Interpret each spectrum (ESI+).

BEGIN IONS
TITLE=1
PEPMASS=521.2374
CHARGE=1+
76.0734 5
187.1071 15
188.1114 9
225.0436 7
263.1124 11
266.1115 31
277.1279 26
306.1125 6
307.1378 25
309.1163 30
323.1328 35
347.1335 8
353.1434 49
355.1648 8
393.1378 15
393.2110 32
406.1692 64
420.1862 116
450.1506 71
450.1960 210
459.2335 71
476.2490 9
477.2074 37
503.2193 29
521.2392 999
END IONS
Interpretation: No annotation. Elutes at 0.5 min.

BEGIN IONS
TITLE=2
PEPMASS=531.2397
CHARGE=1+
84.0446 14
102.0549 17
116.0710 10
127.0866 194 C6H11N2O+
141.0660 55 C6H9N2O2+
155.0817 162 C7H11N2O2+
159.0766 111 C6H11N2O3+
187.0720 78
187.1078 999 C8H15N2O3+
244.1301 181 C10H18N3O4+
252.0976 34
253.1288 15
256.1305 27
270.1082 36
301.1161 11
327.1287 55 C12H23O10+
327.1671 37
345.1425 14
345.1782 128
513.2278 61
END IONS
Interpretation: Likely formula C21H34N6O10 ([M+H]+, ion C21H35N6O10+). Class: Polypeptides. (p = 0.98). Elutes at 0.5 min.

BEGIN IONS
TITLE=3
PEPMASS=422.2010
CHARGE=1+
120.0812 7
197.0895 24 C7H14N2NaO3+
266.1120 20 C10H17N3NaO4+
294.1422 117 C12H21N3NaO4+
319.1740 147 C14H24N4NaO3+
323.1329 23 C12H20N4NaO5+
347.1680 19 C15H24N4NaO4+
351.1622 21
365.1801 174 C15H26N4NaO5+
377.1803 8 C16H26N4NaO5+
422.2014 999 precursor
END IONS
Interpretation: Likely formula C17H29N5O6 ([M+Na]+, ion C17H29N5NaO6+). (p = 1.00). Elutes at 0.5 min.
Structure candidates for C17H29N5O6 [M+Na]+, most likely first: 21% CC(NC(=O)C1CCCN1C(=O)CNC(=O)C(N)C(C)C)C(=O)NCC(=O)O (in silico); 79% other

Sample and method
Listed for the study as a whole: Pseudomonas, Bacillus
MS platform: Q Exactive
Study design: Interaction between Pseudomonas sp. 1606 and Bacillus velezensis FZB42 grown on solid KB medium. Monocultures, co-cultures with FZB42 and mutants, and interaction areas were sampled at 24 h and 48 h.
Preparation in this study: Bacteria grown on solid KB agar; agar extracts analysed by LC-MS/MS on a Q Exactive.
Time: 24 h
Dataset: Pseud Bac interaction
